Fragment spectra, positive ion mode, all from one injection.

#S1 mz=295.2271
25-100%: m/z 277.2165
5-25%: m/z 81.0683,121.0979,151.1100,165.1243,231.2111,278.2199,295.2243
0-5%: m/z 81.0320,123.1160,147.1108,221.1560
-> C18H31O3+; most likely C18H30O3 as [M+H]+. No structure assigned. (p = 0.90). Observed at 5.9 min.
Fragment ions: 123.1160 C9H15+; 231.2111 C17H27+; 277.2165 C18H29O2+; 295.2243 C18H31O3+ (precursor)

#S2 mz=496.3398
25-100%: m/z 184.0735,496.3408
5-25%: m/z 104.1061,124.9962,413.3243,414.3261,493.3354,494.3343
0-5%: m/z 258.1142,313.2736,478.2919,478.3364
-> Lipid: LPC 16:0 (C24H50NO7P, [M+H]+). Observed at 6.2 min.
Fragment ions: 104.1061 C5H14NO+; 184.0735 C5H15NO4P+; 313.2736 C19H37O3+; 496.3408 C24H51NO7P+ (precursor)

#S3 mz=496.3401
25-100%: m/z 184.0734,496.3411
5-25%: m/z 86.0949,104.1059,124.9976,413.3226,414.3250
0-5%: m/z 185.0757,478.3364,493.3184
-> LPC 16:0, C24H50NO7P, [M+H]+; lysophosphatidylcholine by its class-specific fragments. Observed at 6.2 min.
Fragment ions: 104.1059 C5H14NO+; 184.0734 C5H15NO4P+; 496.3411 C24H51NO7P+ (precursor)

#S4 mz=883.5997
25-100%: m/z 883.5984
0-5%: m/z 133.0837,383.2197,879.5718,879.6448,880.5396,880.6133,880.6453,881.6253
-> No confident match or formula. Observed at 6.6 min.

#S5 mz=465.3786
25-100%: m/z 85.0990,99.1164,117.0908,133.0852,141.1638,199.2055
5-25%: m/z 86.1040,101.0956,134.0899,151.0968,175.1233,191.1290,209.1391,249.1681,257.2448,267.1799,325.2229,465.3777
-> C25H53O7+; most likely C25H52O7 as [M+H]+. No structure assigned. Class: Organooxygen compounds. (p = 0.91). Observed at 6.7 min.
Fragment ions: 99.1164 C7H15+; 101.0956 C6H13O+; 117.0908 C6H13O2+; 141.1638 C10H21+; 151.0968 C6H15O4+; 199.2055 C13H27O+; 249.1681 C12H25O5+; 267.1799 C12H27O6+; 325.2229 C15H33O7+; 465.3777 C25H53O7+ (precursor)
Structure candidates for C25H52O7 [M+H]+, most likely first: CCCCCCCCCCOCC(C)OCC(C)OCC(C)OCCOCCOCCO (in silico) (14%); something else (86%)

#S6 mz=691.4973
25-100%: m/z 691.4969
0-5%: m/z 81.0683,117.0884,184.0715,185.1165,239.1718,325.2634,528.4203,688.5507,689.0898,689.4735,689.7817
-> Not annotated. Observed at 7.2 min.

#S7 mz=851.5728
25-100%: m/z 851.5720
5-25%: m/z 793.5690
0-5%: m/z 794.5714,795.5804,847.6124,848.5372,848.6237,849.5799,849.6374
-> Not annotated. Observed at 7.6 min.

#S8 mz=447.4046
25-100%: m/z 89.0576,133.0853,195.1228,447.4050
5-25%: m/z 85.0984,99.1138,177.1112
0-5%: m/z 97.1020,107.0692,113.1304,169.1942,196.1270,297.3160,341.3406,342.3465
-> C26H55O5+; most likely C26H54O5 as [M+H]+. No structure assigned. (p = 0.96). Observed at 8.4 min.
Fragment ions: 107.0692 C4H11O3+; 169.1942 C12H25+; 195.1228 C8H19O5+; 297.3160 C20H41O+; 341.3406 C22H45O2+; 447.4050 C26H55O5+ (precursor)
Structure candidates for C26H54O5 [M+H]+, most likely first: 2-[2-[2-(2-octadecoxyethoxy)ethoxy]ethoxy]ethanol, CCCCCCCCCCCCCCCCCCOCCOCCOCCOCCO (49%); something else (51%)

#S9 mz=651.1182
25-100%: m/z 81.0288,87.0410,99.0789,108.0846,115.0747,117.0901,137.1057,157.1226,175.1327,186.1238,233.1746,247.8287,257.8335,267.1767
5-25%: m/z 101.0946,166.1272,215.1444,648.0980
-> Level 4: C19H20F2N10O14 | [M+H]+. Observed at 9.0 min.
Fragment ions: 115.0747 C6H11O2+; 117.0901 C6H13O2+; 157.1226 C9H17O2+; 186.1238 C8H16N3O2+

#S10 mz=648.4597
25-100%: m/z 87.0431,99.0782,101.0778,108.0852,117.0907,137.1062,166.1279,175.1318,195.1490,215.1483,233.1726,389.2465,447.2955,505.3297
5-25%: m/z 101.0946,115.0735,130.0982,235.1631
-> Unknown. Observed at 9.3 min.

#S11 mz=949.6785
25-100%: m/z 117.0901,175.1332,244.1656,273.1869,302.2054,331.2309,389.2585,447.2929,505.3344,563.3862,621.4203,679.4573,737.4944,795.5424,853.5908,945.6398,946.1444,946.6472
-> Not annotated. Observed at 9.4 min.

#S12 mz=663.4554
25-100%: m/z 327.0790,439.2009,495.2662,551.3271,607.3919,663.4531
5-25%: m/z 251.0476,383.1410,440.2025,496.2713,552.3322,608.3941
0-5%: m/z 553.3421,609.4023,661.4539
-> C42H63O4P, seen as [M+H]+. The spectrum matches Tris(2,4-di-tert-butylphenyl)phosphate, CC(C)(C)c1ccc(OP(=O)(Oc2ccc(C(C)(C)C)cc2C(C)(C)C)Oc2ccc(C(C)(C)C)cc2C(C)(C)C)c(C(C)(C)C)c1 (MSI level 2). Belongs to Organic phosphoric acids and derivatives. Observed at 10.1 min.
Fragment ions: 383.1410 C22H24O4P+; 439.2009 C26H32O4P+; 495.2662 C30H40O4P+; 551.3271 C34H48O4P+; 607.3919 C38H56O4P+; 663.4531 C42H64O4P+ (precursor)

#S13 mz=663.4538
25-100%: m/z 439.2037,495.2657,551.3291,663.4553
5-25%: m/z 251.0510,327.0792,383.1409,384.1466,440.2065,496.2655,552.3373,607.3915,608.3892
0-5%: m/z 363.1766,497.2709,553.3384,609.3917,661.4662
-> [M+H]+, C42H63O4P, CC(C)(C)c1ccc(OP(=O)(Oc2ccc(C(C)(C)C)cc2C(C)(C)C)Oc2ccc(C(C)(C)C)cc2C(C)(C)C)c(C(C)(C)C)c1, Tris(2,4-di-tert-butylphenyl)phosphate [level 2]. Compound class: Organic acids and derivatives > Organic phosphoric acids and derivatives. Observed at 10.1 min.
Fragment ions: 383.1409 C22H24O4P+; 439.2037 C26H32O4P+; 495.2657 C30H40O4P+; 551.3291 C34H48O4P+; 552.3373 C34H49O4P+•; 607.3915 C38H56O4P+; 663.4553 C42H64O4P+ (precursor)
